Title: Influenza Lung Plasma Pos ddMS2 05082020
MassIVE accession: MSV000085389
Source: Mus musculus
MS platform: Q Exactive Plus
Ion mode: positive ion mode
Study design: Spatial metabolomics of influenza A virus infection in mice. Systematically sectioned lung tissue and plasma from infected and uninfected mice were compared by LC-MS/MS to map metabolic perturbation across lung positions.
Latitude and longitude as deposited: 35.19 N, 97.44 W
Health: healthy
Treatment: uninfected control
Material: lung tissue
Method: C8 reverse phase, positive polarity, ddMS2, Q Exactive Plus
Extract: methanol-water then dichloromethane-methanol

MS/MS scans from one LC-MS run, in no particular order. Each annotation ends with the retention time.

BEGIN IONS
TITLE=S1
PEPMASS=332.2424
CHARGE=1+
60.0816 10 C3H10N+
69.0706 6 C5H9+
85.0290 100 C4H5O2+
145.0499 5 C6H9O4+
332.2434 71 precursor
END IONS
Lipid: CAR 10:0;O (C17H33NO5, [M+H]+). tR 2.5 min.

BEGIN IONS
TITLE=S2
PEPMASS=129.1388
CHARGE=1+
58.0660 14 C3H8N+ loss of C4H9N
72.0815 9 C4H10N+ loss of C3H7N
83.0610 9
84.0814 46 C5H10N+ loss of C2H7N
112.1125 100 C7H14N+ loss of NH3
129.1389 43 precursor
END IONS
Composition C7H17N2+; not identified further. Class: Organonitrogen compounds. Possibly formed in the source. Confidence 1.00. tR 0.3 min.

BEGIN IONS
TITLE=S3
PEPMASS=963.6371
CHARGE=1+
71.0862 9 C5H11+
81.0705 4 C6H9+
85.1018 6 C6H13+
95.0862 6 C7H11+
98.9847 6 H4O4P+
109.1014 3
155.0106 4 C3H8O5P+
310.3104 13 C20H40NO+
341.3050 100 C21H41O3+
421.2714 7
464.3140 42 C23H47NO6P+
482.3246 77
END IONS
Composition C46H97N2O14P2+; not identified further. Class: Glycerophospholipids. Confidence 0.96. tR 3.0 min.

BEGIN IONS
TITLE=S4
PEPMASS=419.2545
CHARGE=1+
55.0551 4
57.0343 6 C3H5O+
67.0549 4 C5H7+
69.0707 5 C5H9+
81.0705 5 C6H9+
83.0861 4
95.0860 3
98.9847 85 H4O4P+
155.0106 71 C3H8O5P+
183.0420 100 C5H12O5P+
END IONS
Composition C21H40O6P+; not identified further. This ion alone may not settle the call. Confidence 0.92. tR 3.3 min.

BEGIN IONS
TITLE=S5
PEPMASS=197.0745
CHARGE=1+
67.0549 3
81.0705 4 C6H9+
91.0549 4 C7H7+
93.0704 5 C7H9+
95.0861 5 C7H11+
103.0546 3
105.0705 5 C8H9+ loss of CH4N2OS
120.0811 63 C8H10N+ loss of CH3NOS
123.0809 3
130.0655 3
132.0686 3
137.0422 8 C8H9S+ loss of CH4N2O
137.0964 3
145.0765 4
146.0841 5
147.0919 7 C9H11N2+ loss of H2OS
152.0531 7 C8H10NS+ loss of CH3NO
164.0405 34 C8H8N2S+•
179.0639 100 C9H11N2S+ loss of H2O
197.0746 71 precursor
END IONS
Ion C9H13N2OS+; neutral C9H12N2OS, RDBE 5; structure open. tR 2.3 min.

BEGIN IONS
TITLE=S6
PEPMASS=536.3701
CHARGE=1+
55.0550 21 C4H7+
57.0708 11 C4H9+
62.0608 21 C2H8NO+
67.0549 15 C5H7+
69.0706 24 C5H9+
71.0864 7 C5H11+
72.0450 11 C3H6NO+
81.0705 18 C6H9+
83.0861 20 C6H11+
86.0970 33 C5H12N+
88.0400 9 C3H6NO2+
95.0858 16 C7H11+
97.1018 14 C7H13+
98.9847 14 H4O4P+
104.1075 32 C5H14NO+
125.0002 19 C2H6O4P+
142.0267 9 C2H9NO4P+
155.0109 11 C3H8O5P+
184.0736 21 C5H15NO4P+
364.3594 10 C24H46NO+
395.3151 14
395.3550 100 C25H47O3+
END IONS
Composition C27H55NO7P+; not identified further. Class: Glycerophospholipids. Confidence 1.00. tR 3.2 min.

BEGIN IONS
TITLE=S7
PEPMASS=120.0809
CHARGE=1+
56.0503 7 C3H6N+ loss of C5H4
74.0607 11
91.0549 3 C7H7+ loss of CH3N
92.0502 1
93.0704 9 C7H9+ loss of HCN
95.0496 1
97.0083 2
102.0555 4
102.0920 2
103.0547 38 C8H7+ loss of NH3
120.0811 100 precursor
END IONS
Composition C8H10N+; not identified further. Confidence 1.00. tR 0.8 min.

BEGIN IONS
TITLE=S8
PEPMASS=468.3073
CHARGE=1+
55.0551 4
57.0344 3
57.0707 20 C4H9+
62.0609 27 C2H8NO+
67.0551 4
69.0706 4 C5H9+
71.0863 13 C5H11+
81.0706 5 C6H9+
85.1019 10 C6H13+
86.0970 4 C5H12N+
95.0862 9 C7H11+
97.1018 4 C7H13+
98.9846 7 H4O4P+
104.1075 5 C5H14NO+
155.0107 7 C3H8O5P+
184.0735 9 C5H15NO4P+
216.0632 4
296.2944 11
327.2895 100 C20H39O3+
407.2546 8
450.2999 5 C22H45NO6P+ loss of H2O
468.3114 6 precursor
END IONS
Composition C22H47NO7P+; not identified further. Class: Glycerophospholipids. Confidence 1.00. tR 3.0 min.

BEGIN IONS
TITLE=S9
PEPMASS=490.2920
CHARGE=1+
60.0816 14 C3H10N+
67.0549 3
71.0737 5
86.0970 48 C5H12N+
98.9846 4
104.1075 92 C5H14NO+
125.0001 25 C2H6O4P+
184.0736 100 C5H15NO4P+
472.2812 8
490.2937 37 precursor
END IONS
LPC 16:3, C24H44NO7P, [M+H]+; lysophosphatidylcholine by its class-specific fragments. The chain is known only by its carbons and double bonds. tR 2.8 min.

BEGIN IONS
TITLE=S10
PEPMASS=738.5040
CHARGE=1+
55.0550 8 C4H7+
57.0707 9 C4H9+
60.0816 7 C3H10N+
67.0550 21 C5H7+
69.0706 12 C5H9+
71.0862 6 C5H11+
79.0549 14 C6H7+
81.0705 19 C6H9+
83.0861 7 C6H11+
86.0970 35 C5H12N+
91.0548 22 C7H7+
93.0704 14 C7H9+
95.0860 17 C7H11+
105.0703 11 C8H9+
107.0859 6 C8H11+
119.0858 9 C9H11+
125.0001 21 C2H6O4P+
184.0736 100 C5H15NO4P+
311.2586 11 C19H35O3+
313.2731 10
361.2731 6
597.4883 64
END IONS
Composition C41H73NO8P+; not identified further. Class: Glycerophospholipids. Confidence 0.98. tR 3.7 min.

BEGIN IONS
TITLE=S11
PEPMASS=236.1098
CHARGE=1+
57.0707 6 C4H9+
146.0603 3 C9H8NO+ loss of C4H10S
147.0681 11 C9H9NO+•
165.0245 1
179.0401 15 C9H9NOS+•
180.0480 20 C9H10NOS+ loss of C4H8
187.0994 1
188.1072 7 C12H14NO+ loss of CH4S
192.0480 1 C10H10NOS+ loss of C3H8
193.0560 2 C10H11NOS+•
203.1306 3 C13H17NO+•
206.0639 1 C11H12NOS+ loss of C2H6
220.0794 4 C12H14NOS+ loss of CH4
221.0869 1
236.1105 100 precursor
END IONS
Likely formula C13H17NOS ([M+H]+, ion C13H18NOS+). Confidence 0.97. tR 2.9 min.

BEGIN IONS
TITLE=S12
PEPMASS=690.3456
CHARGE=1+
70.0658 100 C4H8N+
72.0815 26 C4H10N+
84.0450 5 C4H6NO+
84.0814 13 C5H10N+
86.0970 9 C5H12N+
110.0717 5 C5H8N3+
120.0811 5 C8H10N+
129.1025 8 C6H13N2O+
169.1338 22 C9H17N2O+
197.1288 8 C10H17N2O2+
200.0709 4
280.1293 5
311.1714 5
312.1555 10
383.2296 3
411.2245 5
476.2509 17
END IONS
Likely formula C32H47N7O10 ([M+H]+, ion C32H48N7O10+). Class: Carboxylic acids and derivatives. Confidence 0.99. tR 2.3 min.
Candidates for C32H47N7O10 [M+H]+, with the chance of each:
  CC(C)C(N)C(=O)NC(CC(=O)O)C(=O)N1CCCC1C(=O)NC(C(=O)NC(CC(N)=O)C(=O)NC(Cc1ccccc1)C(=O)O)C(C)C (in silico): 0.15
  none of these: 0.85

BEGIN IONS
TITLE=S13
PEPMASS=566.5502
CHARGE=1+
55.0551 6
56.0504 4
67.0552 5
71.0861 3 C5H11+
82.0657 19
96.0814 5
252.2692 6 C17H34N+
264.2687 100 C18H34N+
264.2977 3
282.2777 13
476.3113 3
530.5317 3 C36H68NO+ loss of 2 H2O
548.5390 14
END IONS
C36H71NO3, [M+H]+: Cer 18:1;O2/18:0 or an isomer (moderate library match). Double-bond positions are not determined. tR 4.4 min.

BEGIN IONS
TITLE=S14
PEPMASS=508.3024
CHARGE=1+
55.0551 12 C4H7+
57.0343 5 C3H5O+
57.0707 6 C4H9+
60.0816 4
67.0550 11 C5H7+
69.0706 19 C5H9+
79.0549 5 C6H7+
81.0706 12 C6H9+
83.0862 14 C6H11+
86.0971 12 C5H12N+
88.0399 34 C3H6NO2+
93.0704 7 C7H9+
95.0861 14 C7H11+
97.1017 7 C7H13+
98.9846 5 H4O4P+
104.1075 39 C5H14NO+
109.1016 5 C8H13+
121.1012 6 C9H13+
125.0001 7 C2H6O4P+
155.0107 9 C3H8O5P+
184.0738 8 C5H15NO4P+
367.2841 100 C22H39O4+
END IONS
Composition C24H47NO8P+; not identified further. Confidence 0.98. tR 3.0 min.

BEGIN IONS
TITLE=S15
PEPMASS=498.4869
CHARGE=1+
55.0550 3 C4H7+
57.0707 20 C4H9+
67.0551 3 C5H7+
69.0706 3 C5H9+
70.0659 11 C4H8N+
71.0862 12 C5H11+
81.0708 3 C6H9+
83.0861 2
85.1018 7 C6H13+
88.0399 8 C3H6NO2+
88.0763 31 C4H10NO+
95.0860 6 C7H11+
98.9847 5
102.0917 4 C5H12NO+
106.0503 5 C3H8NO3+
106.0866 2 C4H12NO2+
155.0108 3
255.2320 55 C16H31O2+
270.2793 26 C17H36NO+
313.2740 14 C19H37O3+
393.2395 4
498.4887 100 precursor
END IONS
Level 4: C31H64NO3+. tR 3.5 min.

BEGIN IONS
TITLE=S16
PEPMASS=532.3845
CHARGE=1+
57.0707 86 C4H9+
67.0550 39 C5H7+
79.0548 18 C6H7+
81.0705 33 C6H9+
89.0603 97
91.0549 20 C7H7+
93.0704 36 C7H9+
95.0861 25 C7H11+
104.1075 32
107.0861 13 C8H11+
121.0652 49 C8H9O+
133.0862 55
147.0809 16 C10H11O+
165.0915 23 C10H13O2+
177.1126 19
233.1903 27 C16H25O+
277.2163 30 C18H29O2+
321.2423 16
391.3228 100 C25H43O3+
403.2330 51 C20H35O8+
473.2649 14
515.3591 68 C28H51O8+ loss of NH3
END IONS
Composition C28H54NO8+; not identified further. Class: Benzene and substituted derivatives. Confidence 0.99. tR 3.0 min.

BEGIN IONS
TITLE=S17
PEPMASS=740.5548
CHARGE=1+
55.0551 25 C4H7+
57.0707 34 C4H9+
67.0550 38 C5H7+
69.0342 16 C4H5O+
69.0706 25 C5H9+
71.0737 18
71.0863 23 C5H11+
79.0550 23 C6H7+
81.0706 36 C6H9+
83.0861 20 C6H11+
85.1018 13 C6H13+
86.0971 100 C5H12N+
91.0548 23 C7H7+
93.0706 24 C7H9+
95.0861 37 C7H11+
125.0001 17
146.9820 59 C2H5NaO4P+
184.0737 94
313.2739 24 C19H37O3+
599.5045 61
681.4846 55 C37H71NaO7P+ loss of C3H9N
740.5585 42 precursor
END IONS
Composition C40H80NNaO7P+; not identified further. Class: Glycerophospholipids. Confidence 0.91. tR 3.4 min.

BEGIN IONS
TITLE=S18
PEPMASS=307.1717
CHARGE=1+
57.0707 35 C4H9+
58.9958 14 C2H3S+
59.0499 6 C3H7O+
81.0705 13 C6H9+
93.0704 13 C7H9+
101.0424 7 C5H9S+
115.0580 10 C6H11S+
125.0422 7 C7H9S+
126.0501 7
129.0371 6 C6H9OS+
143.0527 46 C7H11OS+
147.0806 10 C10H11O+
161.0962 7 C11H13O+
172.0884 7 C12H12O+•
173.0962 15 C12H13O+
177.1275 7 C12H17O+
187.1119 13 C13H15O+
189.1276 36 C13H17O+
201.1276 27 C14H17O+
203.1432 7 C14H19O+
251.1100 22 C14H19O2S+ loss of C4H8
307.1725 100 precursor
END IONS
Formula only (level 4): ion C18H27O2S+; adduct uncertain. tR 2.8 min.
